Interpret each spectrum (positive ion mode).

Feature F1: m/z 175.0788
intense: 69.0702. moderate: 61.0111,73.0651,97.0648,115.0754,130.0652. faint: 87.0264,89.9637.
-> Composition C8H15O2S+; not identified further. RT 1.8 min.
Assigned peaks: 115.0754: C6H11O2+ (C2H4S lost) | 97.0648: C6H9O+ (C2H6OS lost) | 87.0264: C4H7S+ (C4H8O2 lost) | 73.0651: C4H9O+ | 69.0702: C5H9+ | 61.0111: C2H5S+

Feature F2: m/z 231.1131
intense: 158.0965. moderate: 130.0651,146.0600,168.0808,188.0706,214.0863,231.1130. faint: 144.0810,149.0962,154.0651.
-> [M+H]+, C13H14N2O2, c1cccc2c3c([nH]c12)C(C)NC(C(=O)O)C3, Tetrahydroharman-3-carboxylic acid [level 2]. RT 1.8 min.
Assigned peaks: 231.1130: precursor | 214.0863: C13H12NO2+ (NH3 lost) | 188.0706: C11H10NO2+ (C2H5N lost) | 168.0808: C12H10N+ (CH5NO2 lost) | 158.0965: C11H12N+ (C2H3NO2 lost) | 154.0651: C11H8N+ (C2H7NO2 lost) | 146.0600: C9H8NO+ (C4H7NO lost) | 144.0810: C10H10N+ (C3H5NO2 lost) | 130.0651: C9H8N+ indolylmethyl (quinolinium)

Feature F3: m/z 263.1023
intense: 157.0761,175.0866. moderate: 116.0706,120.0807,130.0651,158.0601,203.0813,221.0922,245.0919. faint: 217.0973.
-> Composition C13H15N2O4+; not identified further. RT 1.9 min.
Assigned peaks: 245.0919: C13H13N2O3+ (H2O lost) | 221.0922: C11H13N2O3+ (C2H2O lost) | 217.0973: C12H13N2O2+ (CH2O2 lost) | 203.0813: C11H11N2O2+ (C2H4O2 lost) | 175.0866: C10H11N2O+ (C3H4O3 lost) | 158.0601: C10H8NO+ | 157.0761: C10H9N2+ | 130.0651: C9H8N+ | 120.0807: C8H10N+ | 116.0706: C5H10NO2+

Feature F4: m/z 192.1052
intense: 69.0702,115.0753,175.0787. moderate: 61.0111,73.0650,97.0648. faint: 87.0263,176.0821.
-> Composition C8H18NO2S+; not identified further. RT 1.9 min.
Assigned peaks: 175.0787: C8H15O2S+ (NH3 lost) | 115.0753: C6H11O2+ (C2H7NS lost) | 97.0648: C6H9O+ (C2H9NOS lost) | 87.0263: C4H7S+ | 73.0650: C4H9O+ | 69.0702: C5H9+ | 61.0111: C2H5S+

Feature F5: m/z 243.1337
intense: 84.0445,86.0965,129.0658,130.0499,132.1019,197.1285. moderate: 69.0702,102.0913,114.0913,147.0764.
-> Composition C11H19N2O4+; not identified further. RT 1.9 min.
Assigned peaks: 197.1285: C10H17N2O2+ (CH2O2 lost) | 147.0764: C5H11N2O3+ (C6H8O lost) | 132.1019: C6H14NO2+ | 130.0499: C5H8NO3+ | 129.0658: C5H9N2O2+ | 114.0913: C6H12NO+ | 102.0913: C5H12NO+ | 86.0965: C5H12N+ | 84.0445: C4H6NO+ | 69.0702: C5H9+

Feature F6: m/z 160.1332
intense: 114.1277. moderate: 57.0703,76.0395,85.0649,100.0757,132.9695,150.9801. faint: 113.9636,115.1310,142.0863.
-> Composition C8H18NO2+; not identified further. RT 1.9 min.
Assigned peaks: 114.1277: C7H16N+ (CH2O2 lost) | 100.0757: C5H10NO+ (C3H8O lost) | 85.0649: C5H9O+ (C3H9NO lost) | 76.0395: C2H6NO2+ (C6H12 lost) | 57.0703: C4H9+

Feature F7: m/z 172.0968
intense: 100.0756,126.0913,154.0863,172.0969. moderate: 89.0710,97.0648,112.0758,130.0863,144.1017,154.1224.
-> Composition C8H14NO3+; not identified further. RT 1.9 min.
Assigned peaks: 172.0969: precursor | 154.0863: C8H12NO2+ (H2O lost) | 144.1017: C7H14NO2+ (CO lost) | 130.0863: C6H12NO2+ (C2H2O lost) | 126.0913: C7H12NO+ (CH2O2 lost) | 112.0758: C6H10NO+ (C2H4O2 lost) | 100.0756: C5H10NO+ (C3H4O2 lost) | 97.0648: C6H9O+ (C2H5NO2 lost)

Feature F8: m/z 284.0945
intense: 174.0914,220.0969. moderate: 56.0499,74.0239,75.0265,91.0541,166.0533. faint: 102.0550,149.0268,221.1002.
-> Ion C13H18NO4S+, likely [M+H]+ of C13H17NO4S; structure open. RT 2.0 min.
Possible structures for C13H17NO4S [M+H]+ (probability): 0.22 4-methylsulfinyl-2-[(2-phenylacetyl)amino]butanoic acid, CS(=O)CCC(NC(=O)Cc1ccccc1)C(=O)O (in silico) | 0.78 none of these
Assigned peaks: 220.0969: C12H14NO3+ (CH4OS lost) | 174.0914: C11H12NO+ | 166.0533: C5H12NO3S+ | 149.0268: C5H9O3S+ | 102.0550: C4H8NO2+ | 91.0541: C7H7+ | 75.0265: C3H7S+ | 74.0239: C2H4NO2+ | 56.0499: C3H6N+

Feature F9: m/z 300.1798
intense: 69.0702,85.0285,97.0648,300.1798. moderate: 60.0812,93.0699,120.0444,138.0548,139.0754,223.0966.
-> Fragments are those of a acylcarnitine. Mass fits CAR 8:2;O, C15H25NO5, as [M+H]+. Only the carbons, unsaturation and extra oxygens of the chain are known. RT 2.0 min.
Assigned peaks: 300.1798: precursor | 223.0966: C12H15O4+ (C3H11NO lost) | 139.0754: C8H11O2+ | 138.0548: C7H8NO2+ | 120.0444: C7H6NO+ | 97.0648: C6H9O+ | 93.0699: C7H9+ | 85.0285: C4H5O2+ | 69.0702: C5H9+ | 60.0812: C3H10N+

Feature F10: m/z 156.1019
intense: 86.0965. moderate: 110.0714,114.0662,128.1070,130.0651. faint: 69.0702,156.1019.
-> Composition C8H14NO2+; not identified further. RT 2.1 min.
Possible structures (probability): 0.12 N-Acetyl-allo-isoleucine, CCC(C)C(NC(C)=O)C(=O)O as [M+H-H2O]+ | 0.07 4-butyl-2-methyl-4H-1,3-oxazol-5-one, CCCCC1N=C(C)OC1=O as [M+H]+ | 0.06 N-acetyl-l-leucine, CC(=O)NC(CC(C)C)C(=O)O as [M+H-H2O]+ | 0.05 4-[(2S)-butan-2-yl]-2-methyl-4H-1,3-oxazol-5-one, CCC(C)C1N=C(C)OC1=O as [M+H]+ | 0.04 2-methyl-4-(2-methylpropyl)-4H-1,3-oxazol-5-one, CC1=NC(CC(C)C)C(=O)O1 as [M+H]+ | 0.66 none of these
Assigned peaks: 156.1019: precursor | 128.1070: C7H14NO+ (CO lost) | 86.0965: C5H12N+ (C3H2O2 lost) | 69.0702: C5H9+ (C3H5NO2 lost)

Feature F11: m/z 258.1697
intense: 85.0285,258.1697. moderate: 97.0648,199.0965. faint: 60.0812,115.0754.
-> [M+H]+ of CAR 6:1, C13H23NO4 (rule-based lipid annotation). RT 2.1 min.
Assigned peaks: 258.1697: precursor | 199.0965: C10H15O4+ (C3H9N lost) | 115.0754: C6H11O2+ | 97.0648: C6H9O+ | 85.0285: C4H5O2+ | 60.0812: C3H10N+

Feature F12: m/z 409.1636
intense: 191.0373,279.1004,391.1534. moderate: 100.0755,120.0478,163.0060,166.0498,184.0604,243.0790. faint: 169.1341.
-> Ion C16H29N2O8S+, likely [M+H]+ of C16H28N2O8S; structure open. RT 2.1 min.
Assigned peaks: 391.1534: C16H27N2O7S+ (H2O lost) | 279.1004: C10H19N2O5S+ | 243.0790: C10H15N2O3S+ | 191.0373: C7H11O4S+ | 184.0604: C8H10NO4+ | 169.1341: C9H17N2O+ | 166.0498: C8H8NO3+ | 163.0060: C5H7O4S+ | 120.0478: C4H10NOS+ | 100.0755: C5H10NO+

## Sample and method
Species: Homo sapiens
Instrument: Q Exactive
Study design: Urine from children with or without type 1 diabetes and with normal weight or overweight was profiled by untargeted LC-MS/MS. The dataset served as a test set for Ion Identity Molecular Networking. Solvent blanks were included.
Run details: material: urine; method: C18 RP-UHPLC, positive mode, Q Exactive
Dataset: IIN - Seed Urine Data
